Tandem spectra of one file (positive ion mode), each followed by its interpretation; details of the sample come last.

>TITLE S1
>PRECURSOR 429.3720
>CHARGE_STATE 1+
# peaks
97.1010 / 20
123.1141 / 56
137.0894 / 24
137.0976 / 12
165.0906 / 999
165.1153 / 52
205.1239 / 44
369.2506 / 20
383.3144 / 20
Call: Ion formula C29H49O2+; adduct and structure open. Retention time: 298 s.
Fragment ions: 165.0906 C10H13O2+

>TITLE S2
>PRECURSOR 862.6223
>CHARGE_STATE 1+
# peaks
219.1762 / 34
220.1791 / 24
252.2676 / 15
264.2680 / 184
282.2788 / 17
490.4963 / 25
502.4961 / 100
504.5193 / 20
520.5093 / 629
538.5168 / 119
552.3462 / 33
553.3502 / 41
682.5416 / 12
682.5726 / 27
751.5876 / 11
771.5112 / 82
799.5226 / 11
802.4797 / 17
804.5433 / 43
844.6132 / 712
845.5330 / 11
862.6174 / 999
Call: Best formula C46H87NO13 as [M+H]+; not identified further. Retention time: 356 s.
Fragment ions: 264.2680 C18H34N+ | 502.4961 C34H64NO+ | 520.5093 C34H66NO2+ | 538.5168 C34H68NO3+ | 804.5433 C42H78NO13+ | 844.6132 C46H86NO12+ | 862.6174 C46H88NO13+ (precursor)

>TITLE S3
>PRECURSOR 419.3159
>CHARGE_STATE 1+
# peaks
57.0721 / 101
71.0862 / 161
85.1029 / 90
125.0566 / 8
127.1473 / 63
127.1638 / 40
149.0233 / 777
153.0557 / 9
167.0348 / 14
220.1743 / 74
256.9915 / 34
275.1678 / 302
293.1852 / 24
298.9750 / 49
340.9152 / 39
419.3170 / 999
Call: Ion formula C26H43O4+; adduct and structure open. This ion alone may not settle the call. Retention time: 298 s.
Fragment ions: 71.0862 C5H11+ | 127.1473 C9H19+ | 149.0233 C8H5O3+ | 419.3170 C26H43O4+ (precursor)

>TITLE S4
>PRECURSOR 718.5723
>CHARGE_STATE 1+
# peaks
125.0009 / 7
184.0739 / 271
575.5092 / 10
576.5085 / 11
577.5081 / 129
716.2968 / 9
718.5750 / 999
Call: [M+H]+ of PC O-32:1, C40H80NO7P (rule-based lipid annotation). Retention time: 384 s.
Fragment ions: 184.0739 C5H15NO4P+ | 576.5085 C33H71NO4P+ | 718.5750 C40H81NO7P+ (precursor)

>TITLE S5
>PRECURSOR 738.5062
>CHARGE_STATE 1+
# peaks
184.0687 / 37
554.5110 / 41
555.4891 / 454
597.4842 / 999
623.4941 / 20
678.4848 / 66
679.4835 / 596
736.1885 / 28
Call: Level 3: PE 36:5 | C41H72NO8P | [M+H]+. Retention time: 337 s.
Fragment ions: 555.4891 C34H68O3P+ | 678.4848 C39H69NO6P+

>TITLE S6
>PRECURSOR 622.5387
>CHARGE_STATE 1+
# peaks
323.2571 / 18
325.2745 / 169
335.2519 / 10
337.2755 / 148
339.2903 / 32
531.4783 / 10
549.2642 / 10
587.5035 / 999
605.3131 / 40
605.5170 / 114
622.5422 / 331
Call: Best ion formula, uncertain: C38H72NO5+. Retention time: 449 s.
Fragment ions: 325.2745 C20H37O3+ | 337.2755 C21H37O3+ | 587.5035 C38H67O4+ | 605.5170 C38H69O5+ | 622.5422 C38H72NO5+ (precursor)

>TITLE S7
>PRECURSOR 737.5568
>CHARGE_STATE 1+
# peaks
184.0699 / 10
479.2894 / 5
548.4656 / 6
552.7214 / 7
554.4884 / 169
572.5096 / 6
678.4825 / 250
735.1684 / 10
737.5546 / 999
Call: C40H79N2NaO6P+; most likely C40H79N2O6P as [M+Na]+. No structure assigned. Retention time: 339 s.
Fragment ions: 678.4825 C37H70NNaO6P+ | 737.5546 C40H79N2NaO6P+ (precursor)

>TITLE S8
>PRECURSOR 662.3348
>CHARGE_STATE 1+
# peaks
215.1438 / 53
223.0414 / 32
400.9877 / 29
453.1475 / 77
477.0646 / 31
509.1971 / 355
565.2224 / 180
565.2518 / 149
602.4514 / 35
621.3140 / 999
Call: Ion formula C35H54NO7P2+; adduct and structure open. This ion alone may not settle the call. Retention time: 289 s.
Fragment ions: 215.1438 C15H19O+ | 565.2518 C32H41NO4P2+• | 621.3140 C33H51O7P2+

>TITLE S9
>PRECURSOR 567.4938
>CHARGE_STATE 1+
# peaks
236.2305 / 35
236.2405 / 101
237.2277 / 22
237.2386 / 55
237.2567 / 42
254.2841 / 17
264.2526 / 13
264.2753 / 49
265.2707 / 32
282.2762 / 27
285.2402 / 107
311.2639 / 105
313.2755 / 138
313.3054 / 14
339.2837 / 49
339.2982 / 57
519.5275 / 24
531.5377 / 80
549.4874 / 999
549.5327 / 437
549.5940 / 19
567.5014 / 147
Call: C35H67O5+; most likely C35H66O5 as [M+H]+. No structure assigned. Retention time: 451 s.
Fragment ions: 237.2567 C17H33+ | 313.2755 C19H37O3+ | 549.4874 C35H65O4+ | 567.5014 C35H67O5+ (precursor)

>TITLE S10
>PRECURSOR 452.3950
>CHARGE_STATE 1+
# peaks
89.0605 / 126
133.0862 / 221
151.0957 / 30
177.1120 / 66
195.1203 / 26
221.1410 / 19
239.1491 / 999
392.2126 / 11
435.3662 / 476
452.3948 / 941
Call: C24H54NO6+; most likely C24H50O6 as [M+NH4]+. No structure assigned. Likely class: Organooxygen compounds. Retention time: 155 s.
Fragment ions: 239.1491 C10H23O6+ | 435.3662 C24H51O6+ | 452.3948 C24H54NO6+ (precursor)
Possible structures for C24H50O6 [M+NH4]+ (probability): CCCCCCCCCCCCCCOCCOCCOCCOCCOCCO 0.43 | CCCCCCCCCCCCC(C)OCCOCCOCCOCCOCCO (in silico) 0.05 | something else 0.52

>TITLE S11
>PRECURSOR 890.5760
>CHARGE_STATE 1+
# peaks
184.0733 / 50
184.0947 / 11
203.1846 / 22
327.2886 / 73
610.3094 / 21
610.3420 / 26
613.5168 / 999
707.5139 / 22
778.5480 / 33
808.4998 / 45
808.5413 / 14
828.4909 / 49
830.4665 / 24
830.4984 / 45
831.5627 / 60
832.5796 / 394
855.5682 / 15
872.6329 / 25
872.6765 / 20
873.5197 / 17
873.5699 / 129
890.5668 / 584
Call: Precursor ion composition C46H85NO13P+; no structure assigned. Retention time: 341 s.
Fragment ions: 184.0733 C5H15NO4P+ | 327.2886 C20H39O3+ | 613.5168 C40H69O4+ | 808.4998 C40H75NO13P+ | 873.5699 C46H84NO12P+• | 890.5668 C46H85NO13P+ (precursor)

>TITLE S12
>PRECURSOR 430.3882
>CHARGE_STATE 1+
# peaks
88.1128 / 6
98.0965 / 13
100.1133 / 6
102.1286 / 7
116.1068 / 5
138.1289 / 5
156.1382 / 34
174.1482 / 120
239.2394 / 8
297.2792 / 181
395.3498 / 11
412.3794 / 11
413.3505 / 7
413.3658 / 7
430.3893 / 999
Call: C25H52NO4+; most likely C25H51NO4 as [M+H]+. No structure assigned. Retention time: 246 s.
Fragment ions: 98.0965 C6H12N+ | 156.1382 C9H18NO+ | 174.1482 C9H20NO2+ | 297.2792 C19H37O2+ | 395.3498 C25H47O3+ | 412.3794 C25H50NO3+ | 430.3893 C25H52NO4+ (precursor)
Possible structures for C25H51NO4 [M+H]+ (probability): CCCCCCCCCCCCCCCC(=O)OC(C)CN(CC(C)O)CC(C)O (in silico) 0.17 | something else 0.83

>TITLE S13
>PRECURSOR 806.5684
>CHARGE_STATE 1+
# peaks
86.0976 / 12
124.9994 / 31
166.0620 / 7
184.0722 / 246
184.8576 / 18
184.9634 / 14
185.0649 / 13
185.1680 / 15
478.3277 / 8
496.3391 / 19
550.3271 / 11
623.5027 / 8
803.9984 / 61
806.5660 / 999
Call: phosphatidylcholine; PC 38:6; C46H80NO8P; [M+H]+. Sum composition; the individual chains are not resolved. Retention time: 363 s.
Fragment ions: 124.9994 C2H6O4P+ | 184.0722 C9H12O4+• | 496.3391 C24H51NO7P+ | 550.3271 C30H49NO6P+ | 806.5660 C46H81NO8P+ (precursor)

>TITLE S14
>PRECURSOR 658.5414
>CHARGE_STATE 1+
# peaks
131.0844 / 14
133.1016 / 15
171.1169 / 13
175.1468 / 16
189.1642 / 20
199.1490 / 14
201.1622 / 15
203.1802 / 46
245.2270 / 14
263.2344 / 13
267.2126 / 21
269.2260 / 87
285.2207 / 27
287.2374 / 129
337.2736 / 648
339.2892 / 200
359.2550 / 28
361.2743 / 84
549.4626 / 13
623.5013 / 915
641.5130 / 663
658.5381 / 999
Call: DG 38:6, C41H68O5, [M+NH4]+; diacylglycerol by its class-specific fragments. Only the total of carbons and double bonds is known. Retention time: 438 s.
Fragment ions: 203.1802 C15H23+ | 269.2260 C20H29+ | 287.2374 C20H31O+ | 337.2736 C21H37O3+ | 339.2892 C21H39O3+ | 361.2743 C23H37O3+ | 623.5013 C41H67O4+ | 641.5130 C41H69O5+ | 658.5381 C41H72NO5+ (precursor)

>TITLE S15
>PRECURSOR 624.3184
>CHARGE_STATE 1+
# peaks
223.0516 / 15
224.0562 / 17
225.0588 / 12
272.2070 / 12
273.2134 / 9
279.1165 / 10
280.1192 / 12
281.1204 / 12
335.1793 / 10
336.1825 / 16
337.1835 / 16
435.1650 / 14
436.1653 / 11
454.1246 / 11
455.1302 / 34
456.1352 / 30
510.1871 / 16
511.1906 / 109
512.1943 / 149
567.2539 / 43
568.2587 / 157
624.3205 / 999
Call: Formula C34H38FN9O2 ([M+H]+), rings plus double bonds: 20. No structure assigned. Retention time: 288 s.
Fragment ions: 223.0516 C13H7N2O2+ | 224.0562 C11H6N5O+ | 273.2134 C10H25N8O+ | 281.1204 C16H14FN4+ | 337.1835 C20H22FN4+ | 456.1352 C22H15FN9O2+ | 511.1906 C26H22FN9O2+• | 512.1943 C26H23FN9O2+ | 567.2539 C30H30FN9O2+• | 568.2587 C30H31FN9O2+

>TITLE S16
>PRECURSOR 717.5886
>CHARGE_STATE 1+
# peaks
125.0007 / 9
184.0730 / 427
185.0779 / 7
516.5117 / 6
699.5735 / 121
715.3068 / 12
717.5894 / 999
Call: sphingomyelin; SM 35:1;O2; C40H81N2O6P; [M+H]+. Only the total of carbons and double bonds is known. Retention time: 341 s.
Fragment ions: 184.0730 C5H15NO4P+ | 717.5894 C40H82N2O6P+ (precursor)

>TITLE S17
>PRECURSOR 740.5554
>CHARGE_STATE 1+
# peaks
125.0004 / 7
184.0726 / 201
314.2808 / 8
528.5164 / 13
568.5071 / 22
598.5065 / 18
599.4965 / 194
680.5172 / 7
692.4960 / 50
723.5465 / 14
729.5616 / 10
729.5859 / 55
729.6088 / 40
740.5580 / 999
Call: ether phosphatidylcholine; PC O-34:4; C42H78NO7P; [M+H]+. Retention time: 357 s.
Fragment ions: 184.0726 C5H15NO4P+ | 528.5164 C36H66NO+ | 568.5071 C38H66NO2+ | 740.5580 C42H79NO7P+ (precursor)

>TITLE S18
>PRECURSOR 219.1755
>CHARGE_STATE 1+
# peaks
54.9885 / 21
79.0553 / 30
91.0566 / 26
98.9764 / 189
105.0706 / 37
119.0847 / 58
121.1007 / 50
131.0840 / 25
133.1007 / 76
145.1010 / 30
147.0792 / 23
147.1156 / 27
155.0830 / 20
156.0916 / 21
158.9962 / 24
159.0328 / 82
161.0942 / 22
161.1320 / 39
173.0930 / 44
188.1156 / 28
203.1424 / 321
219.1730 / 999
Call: Ion formula C15H23O+; adduct and structure open. Retention time: 346 s.
Fragment ions: 79.0553 C6H7+ | 105.0706 C8H9+ | 119.0847 C9H11+ | 121.1007 C9H13+ | 133.1007 C10H13+ | 145.1010 C11H13+ | 161.1320 C12H17+ | 203.1424 C14H19O+ | 219.1730 C15H23O+ (precursor)
Possible structures for C15H24O2 [M+H-H2O]+ (probability): 3,5-Di-tert-butyl-4-hydroxybenzyl alcohol, CC(C)(C)c1cc(CO)cc(C(C)(C)C)c1O 0.30 | something else 0.70

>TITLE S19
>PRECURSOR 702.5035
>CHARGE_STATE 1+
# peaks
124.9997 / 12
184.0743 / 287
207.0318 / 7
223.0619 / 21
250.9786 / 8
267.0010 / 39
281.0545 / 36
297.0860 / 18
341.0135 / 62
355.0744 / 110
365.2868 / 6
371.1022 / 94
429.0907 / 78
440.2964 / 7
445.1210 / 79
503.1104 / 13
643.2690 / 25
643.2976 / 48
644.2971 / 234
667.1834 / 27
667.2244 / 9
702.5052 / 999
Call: Fragments are those of a phosphatidylcholine. Mass fits PC 30:2, C38H72NO8P, as [M+H]+. Sum composition; the individual chains are not resolved. Retention time: 289 s.
Fragment ions: 124.9997 C2H6O4P+ | 184.0743 C5H15NO4P+ | 702.5052 C38H73NO8P+ (precursor)

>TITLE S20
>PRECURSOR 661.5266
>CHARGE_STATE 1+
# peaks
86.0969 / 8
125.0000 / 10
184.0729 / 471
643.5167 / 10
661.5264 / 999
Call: C36H74N2O6P+; most likely C36H73N2O6P as [M+H]+. No structure assigned. Likely class: Sphingolipids. Retention time: 283 s.
Fragment ions: 184.0729 C5H15NO4P+ | 661.5264 C36H74N2O6P+ (precursor)

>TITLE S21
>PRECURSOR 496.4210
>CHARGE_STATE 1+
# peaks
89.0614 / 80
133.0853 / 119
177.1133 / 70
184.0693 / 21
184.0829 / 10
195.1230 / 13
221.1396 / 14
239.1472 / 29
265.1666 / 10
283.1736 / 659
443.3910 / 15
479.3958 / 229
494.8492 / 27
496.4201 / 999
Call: C26H58NO7+; most likely C26H54O7 as [M+NH4]+. No structure assigned. Likely class: Organooxygen compounds. Retention time: 153 s.
Fragment ions: 283.1736 C12H27O7+ | 479.3958 C26H55O7+ | 496.4201 C26H58NO7+ (precursor)
Possible structures for C26H54O7 [M+NH4]+ (probability): 3,6,9,12,15,18-Hexaoxadotriacontan-1-ol, CCCCCCCCCCCCCCOCCOCCOCCOCCOCCOCCO 0.30 | CCCCCCCCCCCCC(C)OCCOCCOCCOCCOCCOCCO (in silico) 0.07 | something else 0.63

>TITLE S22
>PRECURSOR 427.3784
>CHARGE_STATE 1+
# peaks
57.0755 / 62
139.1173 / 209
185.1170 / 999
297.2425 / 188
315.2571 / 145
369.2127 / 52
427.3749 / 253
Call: C26H51O4+; most likely C26H50O4 as [M+H]+. No structure assigned. Retention time: 333 s.
Fragment ions: 185.1170 C10H17O3+ | 297.2425 C18H33O3+ | 427.3749 C26H51O4+ (precursor)
Possible structures for C26H50O4 [M+H]+ (probability): Dioctyl sebacate, CCCCCCCCOC(=O)CCCCCCCCC(=O)OCCCCCCCC 0.30 | bis (2ethylhexyl) sebacate, CCCCC(CC)COC(=O)CCCCCCCCC(=O)OCC(CC)CCCC 0.14 | bis(6-methylheptyl) decanedioate, CC(C)CCCCCOC(=O)CCCCCCCCC(=O)OCCCCCC(C)C 0.04 | something else 0.52

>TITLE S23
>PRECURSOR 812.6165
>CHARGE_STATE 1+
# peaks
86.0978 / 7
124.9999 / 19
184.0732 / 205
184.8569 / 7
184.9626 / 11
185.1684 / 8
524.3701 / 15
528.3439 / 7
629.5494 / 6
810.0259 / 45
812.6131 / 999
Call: Lipid: PC 38:3 (C46H86NO8P, [M+H]+). Sum composition; the individual chains are not resolved. Retention time: 419 s.
Fragment ions: 124.9999 C2H6O4P+ | 184.0732 C5H15NO4P+ | 524.3701 C26H55NO7P+ | 812.6131 C46H87NO8P+ (precursor)

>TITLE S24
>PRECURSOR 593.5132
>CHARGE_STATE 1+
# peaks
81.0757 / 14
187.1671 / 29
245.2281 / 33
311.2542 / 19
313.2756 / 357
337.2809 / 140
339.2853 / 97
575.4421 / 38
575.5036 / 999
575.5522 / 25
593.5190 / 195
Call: C37H69O5+; most likely C37H68O5 as [M+H]+. No structure assigned. Likely class: Glycerolipids. Retention time: 463 s.
Fragment ions: 313.2756 C19H37O3+ | 575.5036 C37H67O4+ | 593.5190 C37H69O5+ (precursor)

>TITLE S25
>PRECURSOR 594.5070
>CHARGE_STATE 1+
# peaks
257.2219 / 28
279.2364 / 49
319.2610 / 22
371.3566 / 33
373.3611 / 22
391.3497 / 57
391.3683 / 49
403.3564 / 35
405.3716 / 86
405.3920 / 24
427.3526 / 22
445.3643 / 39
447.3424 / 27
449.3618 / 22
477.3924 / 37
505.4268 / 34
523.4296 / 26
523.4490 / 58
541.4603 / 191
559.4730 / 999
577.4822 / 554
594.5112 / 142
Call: C36H68NO5+; most likely C36H64O5 as [M+NH4]+. No structure assigned. Retention time: 179 s.
Fragment ions: 405.3716 C27H49O2+ | 523.4490 C36H59O2+ | 541.4603 C36H61O3+ | 559.4730 C36H63O4+ | 577.4822 C36H65O5+ | 594.5112 C36H68NO5+ (precursor)

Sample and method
Study organism: Homo sapiens
Title: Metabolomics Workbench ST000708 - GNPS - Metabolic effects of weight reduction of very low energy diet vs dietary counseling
